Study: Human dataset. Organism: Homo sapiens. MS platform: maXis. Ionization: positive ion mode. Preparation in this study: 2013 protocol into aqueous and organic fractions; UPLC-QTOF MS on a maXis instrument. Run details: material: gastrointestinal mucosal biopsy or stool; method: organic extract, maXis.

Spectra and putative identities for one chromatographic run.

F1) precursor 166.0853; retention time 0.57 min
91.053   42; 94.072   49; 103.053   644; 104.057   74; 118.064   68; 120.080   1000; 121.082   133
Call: Phenylalanine, NC(Cc1ccccc1)C(=O)O; C9H11NO2, [M+H]+. No standard was run. Class: Carboxylic acids and derivatives. Confidence 0.91.
Ranked candidates for C9H11NO2 [M+H]+: 91% Phenylalanine, NC(Cc1ccccc1)C(=O)O; 9% not listed
Peaks: m/z 91.053 C7H7+ benzyl/tropylium; m/z 103.053 C8H7+ loss of CH5NO2; m/z 118.064 C8H8N+ loss of CH4O2; m/z 120.080 C8H10N+ phenylalanine immonium

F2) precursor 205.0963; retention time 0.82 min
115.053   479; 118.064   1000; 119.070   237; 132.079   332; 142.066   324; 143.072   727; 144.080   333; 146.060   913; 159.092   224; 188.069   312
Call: Formula C11H12N2O2, ion [M+H]+. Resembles Tryptophan (NC(Cc1c[nH]c2ccccc12)C(=O)O) but not peak for peak; possibly an isomer. Compound class: Organoheterocyclic compounds > Indoles and derivatives.
Peaks: m/z 115.053 C9H7+ loss of C2H6N2O2; m/z 118.064 C8H8N+ loss of C3H5NO2; m/z 132.079 C9H10N+ loss of C2H3NO2; m/z 143.072 C10H9N+•; m/z 144.080 C10H10N+ loss of CH3NO2; m/z 146.060 C9H8NO+ loss of C2H5NO; m/z 159.092 C10H11N2+ loss of CH2O2; m/z 188.069 C11H10NO2+ loss of NH3

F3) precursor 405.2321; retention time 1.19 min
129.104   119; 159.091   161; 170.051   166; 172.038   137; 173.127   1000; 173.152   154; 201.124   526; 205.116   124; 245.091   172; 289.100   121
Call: No confident match or formula.

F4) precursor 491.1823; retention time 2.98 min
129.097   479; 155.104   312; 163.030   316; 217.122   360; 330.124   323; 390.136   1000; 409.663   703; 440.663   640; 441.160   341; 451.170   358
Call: Unknown.

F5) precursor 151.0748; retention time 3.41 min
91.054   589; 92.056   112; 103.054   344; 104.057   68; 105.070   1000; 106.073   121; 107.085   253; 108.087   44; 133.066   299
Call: Ion C9H11O2+, likely [M+H]+ of C9H10O2; structure open. Class: Benzene and substituted derivatives. Confidence 0.99.
Ranked candidates for C9H10O2 [M+H]+: 12% 3,5-dimethylbenzoic acid, Cc1cc(C)cc(C(=O)O)c1; 5% 3,4-Dimethylbenzoic acid, Cc1ccc(C(=O)O)cc1C; 4% 2,4-dimethylbenzoic acid, Cc1ccc(C(=O)O)c(C)c1; 79% not listed
Peaks: m/z 91.054 C7H7+ loss of C2H4O2; m/z 103.054 C8H7+ loss of CH4O2; m/z 105.070 C8H9+ loss of CH2O2; m/z 107.085 C8H11+ loss of CO2

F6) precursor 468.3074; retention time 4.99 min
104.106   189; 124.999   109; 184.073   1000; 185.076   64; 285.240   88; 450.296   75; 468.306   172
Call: lysophosphatidylcholine; LPC 14:0; C22H46NO7P; [M+H]+.
Peaks: m/z 104.106 C5H14NO+; m/z 124.999 C2H6O4P+; m/z 184.073 C5H15NO4P+; m/z 285.240 C17H33O3+; m/z 450.296 C22H45NO6P+ loss of H2O; m/z 468.306 C22H47NO7P+ precursor

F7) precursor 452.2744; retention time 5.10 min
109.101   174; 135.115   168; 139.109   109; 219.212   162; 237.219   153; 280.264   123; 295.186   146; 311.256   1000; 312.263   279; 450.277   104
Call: [M+H]+ of LPE 16:1, C21H42NO7P (rule-based lipid annotation).
Peaks: m/z 109.101 C8H13+; m/z 135.115 C10H15+; m/z 219.212 C16H27+; m/z 280.264 C18H34NO+; m/z 311.256 C19H35O3+

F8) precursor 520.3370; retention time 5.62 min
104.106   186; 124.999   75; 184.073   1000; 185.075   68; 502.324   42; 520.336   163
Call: Lipid: LPC 18:2 (C26H50NO7P, [M+H]+).
Peaks: m/z 104.106 C5H14NO+; m/z 124.999 C2H6O4P+; m/z 184.073 C5H15NO4P+; m/z 502.324 C26H49NO6P+ loss of H2O; m/z 520.336 C26H51NO7P+ precursor

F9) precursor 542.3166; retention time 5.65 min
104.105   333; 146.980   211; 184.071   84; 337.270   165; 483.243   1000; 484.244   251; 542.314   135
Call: Ion C26H50NNaO7P+, likely [M+Na]+ of C26H50NO7P; structure open. Class: Glycerophospholipids. Confidence 0.99.
Peaks: m/z 104.105 C5H14NO+; m/z 337.270 C19H38NaO3+; m/z 483.243 C23H41NaO7P+ loss of C3H9N; m/z 542.314 C26H50NNaO7P+ precursor

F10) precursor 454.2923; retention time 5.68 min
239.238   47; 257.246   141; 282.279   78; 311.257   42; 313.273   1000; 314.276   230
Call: LPE 16:0, C21H44NO7P, [M+H]+; lysophosphatidylethanolamine by its class-specific fragments.
Peaks: m/z 239.238 C16H31O+; m/z 257.246 C16H33O2+; m/z 282.279 C18H36NO+; m/z 311.257 C19H35O3+; m/z 313.273 C19H37O3+

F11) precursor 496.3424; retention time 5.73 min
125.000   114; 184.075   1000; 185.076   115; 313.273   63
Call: Ion formula C24H51NO7P+; adduct and structure open. Class: Glycerophospholipids. Confidence 0.99.
Peaks: m/z 125.000 C2H6O4P+; m/z 184.075 C12H10NO+; m/z 313.273 C19H37O3+

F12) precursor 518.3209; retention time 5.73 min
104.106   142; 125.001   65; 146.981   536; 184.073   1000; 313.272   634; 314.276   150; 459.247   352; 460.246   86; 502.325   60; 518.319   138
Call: Ion formula C24H50NNaO7P+; adduct and structure open. Class: Glycerophospholipids. Confidence 1.00.
Peaks: m/z 104.106 C5H14NO+; m/z 146.981 C2H5NaO4P+; m/z 313.272 C19H37O3+; m/z 459.247 C21H41NaO7P+ loss of C3H9N; m/z 518.319 C24H50NNaO7P+ precursor

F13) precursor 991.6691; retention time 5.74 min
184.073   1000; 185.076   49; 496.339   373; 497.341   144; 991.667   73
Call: Ion formula C48H101N2O14P2+; adduct and structure open. Class: Glycerophospholipids. Confidence 0.98.
Peaks: m/z 184.073 C5H15NO4P+; m/z 991.667 C48H101N2O14P2+ precursor

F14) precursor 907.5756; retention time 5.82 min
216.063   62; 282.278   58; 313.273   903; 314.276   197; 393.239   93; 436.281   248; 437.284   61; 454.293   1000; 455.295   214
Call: Ion formula C42H89N2O14P2+; adduct and structure open. Class: Glycerophospholipids. Confidence 1.00.
Peaks: m/z 216.063 C5H15NO6P+; m/z 282.278 C18H36NO+

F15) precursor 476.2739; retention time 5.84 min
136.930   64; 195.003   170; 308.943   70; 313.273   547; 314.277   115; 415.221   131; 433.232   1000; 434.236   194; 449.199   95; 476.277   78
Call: C21H44NO7P, [M+Na]+: LPE 16:0 or an isomer (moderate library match). Compound class: lysophosphatidylethanolamine.
Peaks: m/z 195.003 C3H9NaO6P+; m/z 313.273 C19H37O3+; m/z 415.221 C19H37NaO6P+ loss of C2H7NO; m/z 433.232 C19H39NaO7P+ loss of C2H5N; m/z 476.277 C21H44NNaO7P+ precursor

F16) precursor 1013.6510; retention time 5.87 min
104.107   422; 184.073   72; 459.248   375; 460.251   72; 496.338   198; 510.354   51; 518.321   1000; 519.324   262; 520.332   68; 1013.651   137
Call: Ion formula C48H100N2NaO14P2+; adduct and structure open. Class: Glycerophospholipids. Confidence 0.99.
Peaks: m/z 104.107 C5H14NO+

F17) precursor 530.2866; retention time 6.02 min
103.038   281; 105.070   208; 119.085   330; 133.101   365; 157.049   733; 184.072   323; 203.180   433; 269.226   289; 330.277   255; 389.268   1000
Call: Ion formula C26H45NO8P+; adduct and structure open. Class: Glycerophospholipids. Confidence 0.98.
Peaks: m/z 103.038 C4H7O3+; m/z 105.070 C8H9+; m/z 119.085 C9H11+; m/z 133.101 C10H13+; m/z 157.049 C7H9O4+; m/z 184.072 C5H15NO4P+; m/z 203.180 C15H23+; m/z 269.226 C20H29+; m/z 330.277 C22H36NO+; m/z 389.268 C24H37O4+

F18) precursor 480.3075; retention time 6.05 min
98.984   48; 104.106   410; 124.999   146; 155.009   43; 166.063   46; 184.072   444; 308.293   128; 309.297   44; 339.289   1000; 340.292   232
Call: Ion formula C23H47NO7P+; adduct and structure open. Class: Glycerophospholipids. Confidence 1.00.
Peaks: m/z 98.984 H4O4P+; m/z 104.106 C5H14NO+; m/z 124.999 C2H6O4P+; m/z 155.009 C3H8O5P+; m/z 166.063 C5H13NO3P+; m/z 184.072 C5H15NO4P+; m/z 308.293 C20H38NO+; m/z 339.289 C21H39O3+

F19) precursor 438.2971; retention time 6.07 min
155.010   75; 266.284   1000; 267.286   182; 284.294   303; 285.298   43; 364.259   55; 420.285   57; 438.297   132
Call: C21H44NO6P, seen as [M+H]+: LPE O-16:1. Belongs to ether lysophosphatidylethanolamine.
Peaks: m/z 155.010 C3H8O5P+; m/z 266.284 C18H36N+; m/z 284.294 C18H38NO+; m/z 364.259 C18H39NO4P+ loss of C3H6O2; m/z 420.285 C21H43NO5P+ loss of H2O; m/z 438.297 C21H45NO6P+ precursor

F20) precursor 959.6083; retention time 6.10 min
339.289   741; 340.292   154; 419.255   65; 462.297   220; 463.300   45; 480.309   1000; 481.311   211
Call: Ion formula C46H93N2O14P2+; adduct and structure open. Class: Glycerophospholipids. Confidence 0.97.

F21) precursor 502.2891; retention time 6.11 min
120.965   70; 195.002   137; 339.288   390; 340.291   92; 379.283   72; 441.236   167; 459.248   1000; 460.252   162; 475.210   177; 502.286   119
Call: Level 3: C23H46NO7P | [M+Na]+ | LPE 18:1 or isomer. Belongs to lysophosphatidylethanolamine.
Peaks: m/z 195.002 C3H9NaO6P+; m/z 441.236 C21H39NaO6P+ loss of C2H7NO; m/z 459.248 C21H41NaO7P+ loss of C2H5N; m/z 502.286 C23H46NNaO7P+ precursor

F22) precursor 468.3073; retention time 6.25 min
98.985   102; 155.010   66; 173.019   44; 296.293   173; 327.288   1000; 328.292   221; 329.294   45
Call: Level 3: LPE 17:0 | C22H46NO7P | [M+H]+.
Peaks: m/z 98.985 H4O4P+; m/z 155.010 C3H8O5P+; m/z 173.019 C3H10O6P+; m/z 296.293 C19H38NO+; m/z 327.288 C20H39O3+

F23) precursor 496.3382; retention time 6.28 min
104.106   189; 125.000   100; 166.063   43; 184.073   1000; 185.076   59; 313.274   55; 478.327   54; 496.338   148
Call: lysophosphatidylcholine; LPC 16:0; C24H50NO7P; [M+H]+.
Peaks: m/z 104.106 C5H14NO+; m/z 125.000 C2H6O4P+; m/z 166.063 C5H13NO3P+; m/z 184.073 C5H15NO4P+; m/z 313.274 C19H37O3+; m/z 478.327 C24H49NO6P+ loss of H2O; m/z 496.338 C24H51NO7P+ precursor

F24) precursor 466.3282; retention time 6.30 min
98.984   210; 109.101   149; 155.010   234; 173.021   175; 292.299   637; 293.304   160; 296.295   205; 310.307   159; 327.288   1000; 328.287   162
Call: Ion C23H49NO6P+, likely [M+H]+ of C23H48NO6P; structure open. Class: Glycerophospholipids. Confidence 0.92.
Peaks: m/z 98.984 H4O4P+; m/z 109.101 C8H13+; m/z 155.010 C3H8O5P+; m/z 173.021 C3H10O6P+; m/z 292.299 C20H38N+; m/z 296.295 C19H38NO+; m/z 327.288 C20H39O3+

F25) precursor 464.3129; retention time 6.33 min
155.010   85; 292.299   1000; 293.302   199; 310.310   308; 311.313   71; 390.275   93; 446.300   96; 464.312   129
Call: Lipid LPE O-18:2 (C23H46NO6P, [M+H]+), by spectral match. Belongs to ether lysophosphatidylethanolamine.
Peaks: m/z 155.010 C3H8O5P+; m/z 292.299 C20H38N+; m/z 310.310 C20H40NO+; m/z 390.275 C20H41NO4P+ loss of C3H6O2; m/z 446.300 C23H45NO5P+ loss of H2O; m/z 464.312 C23H47NO6P+ precursor

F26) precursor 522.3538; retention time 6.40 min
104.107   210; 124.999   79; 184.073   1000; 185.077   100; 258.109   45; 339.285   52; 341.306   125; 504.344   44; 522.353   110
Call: Fragments are those of a lysophosphatidylcholine. Mass fits LPC 18:1, C26H52NO7P, as [M+H]+.
Peaks: m/z 104.107 C5H14NO+; m/z 124.999 C2H6O4P+; m/z 184.073 C5H15NO4P+; m/z 258.109 C8H21NO6P+; m/z 341.306 C21H41O3+; m/z 504.344 C26H51NO6P+ loss of H2O; m/z 522.353 C26H53NO7P+ precursor

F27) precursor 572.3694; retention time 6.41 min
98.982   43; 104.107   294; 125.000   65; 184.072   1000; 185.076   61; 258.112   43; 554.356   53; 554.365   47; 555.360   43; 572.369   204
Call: Lipid: LPC 22:4 (C30H54NO7P, [M+H]+).
Peaks: m/z 104.107 C5H14NO+; m/z 125.000 C2H6O4P+; m/z 184.072 C5H15NO4P+; m/z 258.112 C15H16NO3+; m/z 554.356 C30H53NO6P+ loss of H2O; m/z 572.369 C30H55NO7P+ precursor

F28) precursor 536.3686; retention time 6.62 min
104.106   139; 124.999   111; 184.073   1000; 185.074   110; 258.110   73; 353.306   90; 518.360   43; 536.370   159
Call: Fragments are those of a lysophosphatidylcholine. Mass fits LPC 19:1, C27H54NO7P, as [M+H]+.
Peaks: m/z 104.106 C5H14NO+; m/z 124.999 C2H6O4P+; m/z 184.073 C5H15NO4P+; m/z 518.360 C27H53NO6P+ loss of H2O; m/z 536.370 C27H55NO7P+ precursor

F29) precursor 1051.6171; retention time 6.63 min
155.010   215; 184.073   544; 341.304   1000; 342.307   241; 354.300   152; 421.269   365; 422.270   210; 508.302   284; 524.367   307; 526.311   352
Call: Ion formula C48H97N2O18P2+; adduct and structure open. Class: Glycerophospholipids. Confidence 0.93.
Peaks: m/z 155.010 C3H8O5P+; m/z 184.073 C5H15NO4P+; m/z 341.304 C21H41O3+; m/z 354.300 C21H40NO3+

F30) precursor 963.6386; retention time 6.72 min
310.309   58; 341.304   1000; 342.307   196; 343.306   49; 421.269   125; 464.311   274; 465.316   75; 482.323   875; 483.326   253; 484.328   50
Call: Ion formula C46H97N2O14P2+; adduct and structure open. Class: Glycerophospholipids. Confidence 0.95.
Peaks: m/z 310.309 C20H40NO+; m/z 341.304 C21H41O3+

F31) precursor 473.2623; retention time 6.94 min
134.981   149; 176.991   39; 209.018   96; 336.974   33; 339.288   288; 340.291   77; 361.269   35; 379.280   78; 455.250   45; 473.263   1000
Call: Ion C22H43NaO7P+, likely [M+Na]+ of C22H43O7P; structure open. Class: Glycerophospholipids. Confidence 0.90.
Ranked candidates for C22H43O7P [M+Na]+: 30% CCCCCCCCC=CCCCCCCCC(=O)OCC(O)COP(=O)(O)OC; 11% CCCCCCCCC=CCCCCCCCC(=O)OC(CO)COP(=O)(O)OC; 59% not listed
Peaks: m/z 134.981 CH5NaO4P+; m/z 176.991 C3H7NaO5P+; m/z 209.018 C4H11NaO6P+; m/z 361.269 C21H38NaO3+; m/z 379.280 C21H40NaO4+ loss of CH3O3P; m/z 455.250 C22H41NaO6P+ loss of H2O; m/z 473.263 C22H43NaO7P+ precursor

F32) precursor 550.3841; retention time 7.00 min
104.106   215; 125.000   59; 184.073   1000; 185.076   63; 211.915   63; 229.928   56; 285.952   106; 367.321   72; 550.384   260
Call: Lipid: LPC 20:1 (C28H56NO7P, [M+H]+).
Peaks: m/z 104.106 C5H14NO+; m/z 125.000 C2H6O4P+; m/z 184.073 C5H15NO4P+; m/z 367.321 C23H43O3+; m/z 550.384 C28H57NO7P+ precursor

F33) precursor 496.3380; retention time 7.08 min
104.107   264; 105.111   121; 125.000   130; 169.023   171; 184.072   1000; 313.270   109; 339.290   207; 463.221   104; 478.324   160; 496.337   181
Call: Ion formula C24H51NO7P+; adduct and structure open. Class: Glycerophospholipids. Confidence 1.00.
Peaks: m/z 104.107 C5H14NO+; m/z 125.000 C2H6O4P+; m/z 184.072 C5H15NO4P+; m/z 313.270 C19H37O3+; m/z 339.290 C21H39O3+; m/z 496.337 C24H51NO7P+ precursor

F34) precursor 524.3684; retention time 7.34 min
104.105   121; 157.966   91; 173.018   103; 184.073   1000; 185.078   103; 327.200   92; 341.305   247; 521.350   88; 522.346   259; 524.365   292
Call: Fragments are those of a lysophosphatidylcholine. Mass fits LPC 18:0, C26H54NO7P, as [M+H]+.
Peaks: m/z 104.105 C5H14NO+; m/z 184.073 C5H15NO4P+; m/z 341.305 C21H41O3+; m/z 524.365 C26H55NO7P+ precursor

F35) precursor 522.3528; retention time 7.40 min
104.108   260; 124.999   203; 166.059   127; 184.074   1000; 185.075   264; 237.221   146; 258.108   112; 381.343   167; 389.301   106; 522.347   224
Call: Fragments are those of a lysophosphatidylcholine. Mass fits LPC 18:1, C26H52NO7P, as [M+H]+.
Peaks: m/z 104.108 C5H14NO+; m/z 124.999 C2H6O4P+; m/z 184.074 C5H15NO4P+; m/z 237.221 C16H29O+; m/z 258.108 C8H21NO6P+; m/z 389.301 C25H41O3+

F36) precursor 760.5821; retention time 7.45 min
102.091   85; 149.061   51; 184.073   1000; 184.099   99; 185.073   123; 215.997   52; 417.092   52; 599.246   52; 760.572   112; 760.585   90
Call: [M+H]+ of PC 34:1, C42H82NO8P (rule-based lipid annotation).
Peaks: m/z 102.091 C5H12NO+; m/z 184.073 C5H15NO4P+; m/z 760.585 C42H83NO8P+ precursor

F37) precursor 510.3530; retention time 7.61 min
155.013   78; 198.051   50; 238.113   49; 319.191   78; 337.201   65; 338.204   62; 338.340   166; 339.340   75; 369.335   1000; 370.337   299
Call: lysophosphatidylethanolamine; LPE 20:0; C25H52NO7P; [M+H]+. Branching and the place of the chain on the backbone are not determined.
Peaks: m/z 198.051 C5H13NO5P+; m/z 338.340 C22H44NO+; m/z 369.335 C23H45O3+

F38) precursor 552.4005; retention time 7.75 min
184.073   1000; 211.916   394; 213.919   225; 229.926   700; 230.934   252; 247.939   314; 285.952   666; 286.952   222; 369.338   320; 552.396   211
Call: Lipid: LPC 20:0 (C28H58NO7P, [M+H]+).
Peaks: m/z 184.073 C5H15NO4P+; m/z 369.338 C26H43N+•; m/z 552.396 C28H59NO7P+ precursor
